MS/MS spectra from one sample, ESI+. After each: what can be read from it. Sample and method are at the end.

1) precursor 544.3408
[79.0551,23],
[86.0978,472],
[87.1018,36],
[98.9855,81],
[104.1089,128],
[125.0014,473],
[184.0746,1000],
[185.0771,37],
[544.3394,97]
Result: LPC 20:4, C28H50NO7P, [M+H]+; lysophosphatidylcholine by its class-specific fragments. RT 174 s.

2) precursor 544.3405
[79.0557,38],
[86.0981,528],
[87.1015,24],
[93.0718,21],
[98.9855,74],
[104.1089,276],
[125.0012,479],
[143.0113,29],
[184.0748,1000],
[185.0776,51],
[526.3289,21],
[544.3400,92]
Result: Assigned ions: 184.0748 C5H15NO4P+, 86.0981 C5H12N+. Lipid: LPC 20:4 (C28H50NO7P, [M+H]+). RT 175 s.

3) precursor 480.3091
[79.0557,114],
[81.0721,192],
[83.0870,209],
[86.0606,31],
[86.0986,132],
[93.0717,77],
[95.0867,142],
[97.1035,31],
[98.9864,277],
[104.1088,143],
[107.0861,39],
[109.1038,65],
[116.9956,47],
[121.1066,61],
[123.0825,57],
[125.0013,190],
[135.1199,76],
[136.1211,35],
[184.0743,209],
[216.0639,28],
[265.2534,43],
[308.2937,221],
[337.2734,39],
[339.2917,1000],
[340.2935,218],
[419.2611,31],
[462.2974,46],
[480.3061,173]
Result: Composition C23H47NO7P+; not identified further. Class: Glycerophospholipids. (p = 1.00). RT 182 s.

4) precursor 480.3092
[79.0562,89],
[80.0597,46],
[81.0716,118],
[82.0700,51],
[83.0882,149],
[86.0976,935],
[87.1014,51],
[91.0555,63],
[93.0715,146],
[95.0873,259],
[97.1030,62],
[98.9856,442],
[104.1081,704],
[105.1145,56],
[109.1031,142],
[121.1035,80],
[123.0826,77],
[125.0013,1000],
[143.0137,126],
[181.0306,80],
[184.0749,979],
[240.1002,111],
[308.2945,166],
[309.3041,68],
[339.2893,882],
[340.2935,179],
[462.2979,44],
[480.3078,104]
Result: Composition C23H47NO7P+; not identified further. Class: Glycerophospholipids. (p = 1.00). RT 184 s.

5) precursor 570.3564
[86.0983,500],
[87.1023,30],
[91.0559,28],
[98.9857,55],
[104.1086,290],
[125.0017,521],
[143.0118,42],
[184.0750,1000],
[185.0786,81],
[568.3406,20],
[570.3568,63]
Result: Fragments are those of a lysophosphatidylcholine. Mass fits LPC 22:5, C30H52NO7P, as [M+H]+. The chain is known only by its carbons and double bonds. RT 185 s.

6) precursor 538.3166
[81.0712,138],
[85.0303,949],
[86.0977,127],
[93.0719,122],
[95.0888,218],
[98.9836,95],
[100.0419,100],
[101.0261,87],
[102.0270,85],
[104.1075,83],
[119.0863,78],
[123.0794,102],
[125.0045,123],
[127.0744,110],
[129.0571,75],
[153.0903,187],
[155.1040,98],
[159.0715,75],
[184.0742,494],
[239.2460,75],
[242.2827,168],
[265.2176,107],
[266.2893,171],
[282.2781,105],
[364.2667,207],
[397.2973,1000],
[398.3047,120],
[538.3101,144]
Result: Composition C25H49NO9P+; not identified further. Class: Glycerophospholipids. (p = 0.92). RT 187 s.

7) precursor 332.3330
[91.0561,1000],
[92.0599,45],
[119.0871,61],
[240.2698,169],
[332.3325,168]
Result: Benzyl-dimethyl-tetradecylammonium, CCCCCCCCCCCCCC[N+](C)(C)Cc1ccccc1 or a close isomer (C23H42N, [M]+). Class: Benzene and substituted derivatives. (p = 0.97). RT 187 s.
Chance of each structure for C23H42N [M]+: Benzyl-dimethyl-tetradecylammonium, CCCCCCCCCCCCCC[N+](C)(C)Cc1ccccc1, p=97% | not listed, p=3%

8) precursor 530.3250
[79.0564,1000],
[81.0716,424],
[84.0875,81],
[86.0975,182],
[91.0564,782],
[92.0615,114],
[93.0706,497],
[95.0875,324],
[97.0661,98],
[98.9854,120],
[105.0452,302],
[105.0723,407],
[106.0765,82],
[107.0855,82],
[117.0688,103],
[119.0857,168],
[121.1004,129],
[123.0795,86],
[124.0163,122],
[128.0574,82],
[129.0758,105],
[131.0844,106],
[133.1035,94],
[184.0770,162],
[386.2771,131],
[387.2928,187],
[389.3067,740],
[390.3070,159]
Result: Composition C27H49NO7P+; not identified further. Class: Glycerophospholipids. (p = 0.99). RT 187 s.

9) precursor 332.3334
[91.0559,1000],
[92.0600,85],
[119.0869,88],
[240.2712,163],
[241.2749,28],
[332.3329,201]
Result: Assigned ions: 240.2712 C16H34N+, 119.0869 C9H11+, 91.0559 C7H7+. Benzyl-dimethyl-tetradecylammonium, CCCCCCCCCCCCCC[N+](C)(C)Cc1ccccc1 or a close isomer (C23H42N, [M]+). Class: Benzene and substituted derivatives. (p = 0.96). RT 188 s.
Chance of each structure for C23H42N [M]+: Benzyl-dimethyl-tetradecylammonium, CCCCCCCCCCCCCC[N+](C)(C)Cc1ccccc1, p=96% | not listed, p=4%

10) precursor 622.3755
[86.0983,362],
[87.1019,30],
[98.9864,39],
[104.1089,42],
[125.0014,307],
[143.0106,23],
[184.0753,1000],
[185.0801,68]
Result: Composition C30H57NO10P+; not identified further. Class: Glycerophospholipids. (p = 0.97). RT 189 s.

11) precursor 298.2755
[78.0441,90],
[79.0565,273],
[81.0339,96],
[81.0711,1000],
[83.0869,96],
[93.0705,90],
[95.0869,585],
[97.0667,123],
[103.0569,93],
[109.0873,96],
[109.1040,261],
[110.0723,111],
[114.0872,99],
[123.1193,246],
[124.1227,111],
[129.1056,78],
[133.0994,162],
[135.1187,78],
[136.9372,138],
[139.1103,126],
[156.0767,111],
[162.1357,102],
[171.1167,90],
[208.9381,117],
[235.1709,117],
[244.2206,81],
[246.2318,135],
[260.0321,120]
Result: Composition C18H36NO2+; not identified further. (p = 0.96). RT 195 s.

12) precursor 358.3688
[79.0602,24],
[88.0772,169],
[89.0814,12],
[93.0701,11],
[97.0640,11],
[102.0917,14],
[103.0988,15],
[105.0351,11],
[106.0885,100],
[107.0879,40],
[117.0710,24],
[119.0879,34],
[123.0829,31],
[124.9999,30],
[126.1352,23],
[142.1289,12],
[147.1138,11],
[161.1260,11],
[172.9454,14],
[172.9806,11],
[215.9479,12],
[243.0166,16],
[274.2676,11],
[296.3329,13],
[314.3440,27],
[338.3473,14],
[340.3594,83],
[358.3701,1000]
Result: Ion formula probably C22H48NO2+. (p = 0.80). RT 196 s.

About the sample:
Organism or sample type: Mus musculus
Acquired on: maXis
Study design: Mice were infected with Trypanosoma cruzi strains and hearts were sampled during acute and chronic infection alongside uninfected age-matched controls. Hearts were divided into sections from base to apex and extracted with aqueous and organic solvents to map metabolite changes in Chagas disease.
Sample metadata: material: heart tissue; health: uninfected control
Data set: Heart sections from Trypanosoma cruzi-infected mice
